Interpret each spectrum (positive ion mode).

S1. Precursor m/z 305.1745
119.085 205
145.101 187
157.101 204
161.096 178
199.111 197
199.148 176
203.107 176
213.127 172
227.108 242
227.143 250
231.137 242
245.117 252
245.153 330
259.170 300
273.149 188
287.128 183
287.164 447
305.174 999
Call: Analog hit: Damsin | C=C1C(=O)OC2C1CCC(C)C1CCC(=O)C12C | [M+H]+ | delta +56.0262 | +C3H4O. 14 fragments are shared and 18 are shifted. That gives C18H24O4 ([M+H]+). The formula is firmer than the structure. Elutes at 8.7 min.
Peak assignments: 305.174 precursor; 287.164 C18H23O3+ (loss of H2O); 259.170 C17H23O2+ (loss of CH2O2); 245.153 C16H21O2+ (loss of C2H4O2); 245.117 C15H17O3+ (loss of C3H8O); 227.143 C16H19O+ (loss of C2H6O3); 227.108 C15H15O2+ (loss of C3H10O2); 213.127 C15H17O+ (loss of C3H8O3); 203.107 C13H15O2+; 199.111 C14H15O+; 161.096 C11H13O+; 157.101 C12H13+; 119.085 C9H11+

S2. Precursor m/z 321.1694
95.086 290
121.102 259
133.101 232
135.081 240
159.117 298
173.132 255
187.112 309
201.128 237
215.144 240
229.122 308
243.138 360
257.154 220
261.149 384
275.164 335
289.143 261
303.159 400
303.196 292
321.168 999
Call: Ion C18H25O5+, likely [M+H]+ of C18H24O5; structure open. (p = 0.86). Elutes at 8.7 min.
Peak assignments: 321.168 precursor; 303.159 C18H23O4+ (loss of H2O); 289.143 C17H21O4+ (loss of CH4O); 275.164 C17H23O3+ (loss of CH2O2); 261.149 C16H21O3+ (loss of C2H4O2); 257.154 C17H21O2+ (loss of CH2O2 + H2O); 243.138 C16H19O2+ (loss of C2H6O3); 229.122 C15H17O2+ (loss of C3H8O3); 215.144 C15H19O+; 201.128 C14H17O+; 187.112 C13H15O+; 173.132 C13H17+; 95.086 C7H11+

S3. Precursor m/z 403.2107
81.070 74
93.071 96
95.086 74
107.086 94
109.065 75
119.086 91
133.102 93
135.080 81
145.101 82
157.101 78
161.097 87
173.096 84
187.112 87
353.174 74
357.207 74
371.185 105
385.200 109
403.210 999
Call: Ion formula C23H31O6+; adduct and structure open. (p = 0.99). Elutes at 8.6 min.
Peak assignments: 403.210 precursor; 385.200 C23H29O5+ (loss of H2O); 371.185 C22H27O5+ (loss of CH4O); 357.207 C22H29O4+ (loss of CH2O2); 353.174 C22H25O4+ (loss of CH6O2); 187.112 C13H15O+; 173.096 C12H13O+; 161.097 C11H13O+; 157.101 C12H13+; 119.086 C9H11+; 109.065 C7H9O+; 107.086 C8H11+; 95.086 C7H11+; 93.071 C7H9+; 81.070 C6H9+

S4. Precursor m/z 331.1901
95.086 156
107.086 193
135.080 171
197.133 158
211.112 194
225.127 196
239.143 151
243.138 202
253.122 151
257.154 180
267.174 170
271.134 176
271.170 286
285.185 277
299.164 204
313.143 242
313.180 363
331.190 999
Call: Ion formula C20H27O4+; adduct and structure open. (p = 1.00). Elutes at 8.6 min.
Peak assignments: 331.190 precursor; 313.180 C20H25O3+ (loss of H2O); 299.164 C19H23O3+ (loss of CH4O); 285.185 C19H25O2+ (loss of CH2O2); 271.170 C18H23O2+ (loss of C2H4O2); 271.134 C17H19O3+ (loss of C3H8O); 267.174 C19H23O+ (loss of CH2O2 + H2O); 257.154 C17H21O2+ (loss of C3H6O2); 253.122 C17H17O2+ (loss of C3H10O2); 243.138 C16H19O2+ (loss of C4H8O2); 239.143 C17H19O+ (loss of C3H8O3); 225.127 C16H17O+; 211.112 C15H15O+; 197.133 C15H17+; 107.086 C8H11+; 95.086 C7H11+

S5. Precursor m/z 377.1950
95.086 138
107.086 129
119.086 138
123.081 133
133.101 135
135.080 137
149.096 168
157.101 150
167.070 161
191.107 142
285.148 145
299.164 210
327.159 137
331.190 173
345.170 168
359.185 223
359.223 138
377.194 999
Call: No confident match or formula. Elutes at 8.6 min.

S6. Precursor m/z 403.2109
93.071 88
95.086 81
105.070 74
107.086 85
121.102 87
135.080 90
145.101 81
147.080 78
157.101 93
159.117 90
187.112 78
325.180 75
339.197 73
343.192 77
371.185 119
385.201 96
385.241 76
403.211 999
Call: Ion formula C23H31O6+; adduct and structure open. (p = 0.99). Elutes at 8.5 min.
Peak assignments: 403.211 precursor; 385.201 C23H29O5+ (loss of H2O); 371.185 C22H27O5+ (loss of CH4O); 343.192 C21H27O4+ (loss of C2H4O2); 339.197 C22H27O3+ (loss of CH2O2 + H2O); 325.180 C21H25O3+ (loss of C2H6O3); 187.112 C13H15O+; 157.101 C12H13+; 147.080 C10H11O+; 107.086 C8H11+; 105.070 C8H9+; 95.086 C7H11+; 93.071 C7H9+

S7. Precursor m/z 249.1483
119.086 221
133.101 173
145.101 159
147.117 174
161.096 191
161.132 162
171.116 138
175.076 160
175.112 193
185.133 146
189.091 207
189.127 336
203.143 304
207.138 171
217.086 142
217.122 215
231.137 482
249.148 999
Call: Ion formula C15H21O3+; adduct and structure open. (p = 1.00). Elutes at 8.7 min.
Peak assignments: 249.148 precursor; 231.137 C15H19O2+ (loss of H2O); 217.122 C14H17O2+ (loss of CH4O); 207.138 C13H19O2+ (loss of C2H2O); 203.143 C14H19O+ (loss of CH2O2); 189.127 C13H17O+ (loss of C2H4O2); 189.091 C12H13O2+ (loss of C3H8O); 185.133 C14H17+ (loss of CH2O2 + H2O); 175.112 C12H15O+ (loss of C3H6O2); 175.076 C11H11O2+ (loss of C4H10O); 171.116 C13H15+ (loss of C2H6O3); 161.132 C12H17+ (loss of C3H4O3); 161.096 C11H13O+ (loss of C4H8O2); 147.117 C11H15+; 119.086 C9H11+

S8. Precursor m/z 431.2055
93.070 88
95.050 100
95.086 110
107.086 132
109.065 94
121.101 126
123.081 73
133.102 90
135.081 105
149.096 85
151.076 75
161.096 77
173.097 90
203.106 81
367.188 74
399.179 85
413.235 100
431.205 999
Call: Ion formula C24H31O7+; adduct and structure open. (p = 0.99). Elutes at 8.6 min.
Peak assignments: 431.205 precursor; 399.179 C23H27O6+ (loss of CH4O); 173.097 C12H13O+; 161.096 C11H13O+; 151.076 C9H11O2+; 149.096 C10H13O+; 123.081 C8H11O+; 109.065 C7H9O+; 107.086 C8H11+; 95.086 C7H11+; 95.050 C6H7O+; 93.070 C7H9+

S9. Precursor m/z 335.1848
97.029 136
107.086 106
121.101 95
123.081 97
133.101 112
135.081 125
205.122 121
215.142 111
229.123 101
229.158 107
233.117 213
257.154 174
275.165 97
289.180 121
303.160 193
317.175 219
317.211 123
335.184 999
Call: Ion formula C19H27O5+; adduct and structure open. (p = 1.00). Elutes at 8.5 min.
Peak assignments: 335.184 precursor; 317.175 C19H25O4+ (loss of H2O); 303.160 C18H23O4+ (loss of CH4O); 289.180 C18H25O3+ (loss of CH2O2); 275.165 C17H23O3+ (loss of C2H4O2); 257.154 C17H21O2+ (loss of C2H6O3); 233.117 C14H17O3+; 229.158 C16H21O+; 229.123 C15H17O2+; 205.122 C13H17O2+; 123.081 C8H11O+; 107.086 C8H11+; 97.029 C5H5O2+

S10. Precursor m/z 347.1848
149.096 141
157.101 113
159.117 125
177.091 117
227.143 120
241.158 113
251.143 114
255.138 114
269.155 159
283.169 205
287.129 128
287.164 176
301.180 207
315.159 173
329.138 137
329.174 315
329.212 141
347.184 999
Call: Ion formula C20H27O5+; adduct and structure open. (p = 0.99). Elutes at 8.6 min.
Peak assignments: 347.184 precursor; 329.174 C20H25O4+ (loss of H2O); 315.159 C19H23O4+ (loss of CH4O); 301.180 C19H25O3+ (loss of CH2O2); 287.164 C18H23O3+ (loss of C2H4O2); 287.129 C17H19O4+ (loss of C3H8O); 269.155 C18H21O2+ (loss of C2H6O3); 255.138 C17H19O2+ (loss of C3H8O3); 251.143 C18H19O+ (loss of C2H8O4); 241.158 C17H21O+; 227.143 C16H19O+; 177.091 C11H13O2+; 157.101 C12H13+; 149.096 C10H13O+

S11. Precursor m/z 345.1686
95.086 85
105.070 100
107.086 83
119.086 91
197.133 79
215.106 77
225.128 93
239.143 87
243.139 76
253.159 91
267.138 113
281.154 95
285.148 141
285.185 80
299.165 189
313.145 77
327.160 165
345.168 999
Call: Unassigned. Elutes at 8.6 min.

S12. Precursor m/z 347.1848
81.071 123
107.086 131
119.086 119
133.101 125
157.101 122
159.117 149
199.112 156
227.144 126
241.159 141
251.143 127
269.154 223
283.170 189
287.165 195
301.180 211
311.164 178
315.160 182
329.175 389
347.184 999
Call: Ion formula C20H27O5+; adduct and structure open. (p = 1.00). Elutes at 8.5 min.
Peak assignments: 347.184 precursor; 329.175 C20H25O4+ (loss of H2O); 315.160 C19H23O4+ (loss of CH4O); 311.164 C20H23O3+ (loss of 2 H2O); 301.180 C19H25O3+ (loss of CH2O2); 287.165 C18H23O3+ (loss of C2H4O2); 283.170 C19H23O2+ (loss of CH2O2 + H2O); 269.154 C18H21O2+ (loss of C2H6O3); 251.143 C18H19O+ (loss of C2H8O4); 241.159 C17H21O+; 227.144 C16H19O+; 199.112 C14H15O+; 157.101 C12H13+; 119.086 C9H11+; 107.086 C8H11+; 81.071 C6H9+

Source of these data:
Source given for the study: environmental samples
Instrument: Q Exactive
Preparation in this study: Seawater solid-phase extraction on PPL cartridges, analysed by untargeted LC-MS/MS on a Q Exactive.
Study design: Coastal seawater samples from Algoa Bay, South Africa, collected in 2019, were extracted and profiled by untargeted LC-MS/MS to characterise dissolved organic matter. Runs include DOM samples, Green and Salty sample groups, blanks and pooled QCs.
Material: coastal sea water DOM
Extract: PPL solid-phase extraction
Data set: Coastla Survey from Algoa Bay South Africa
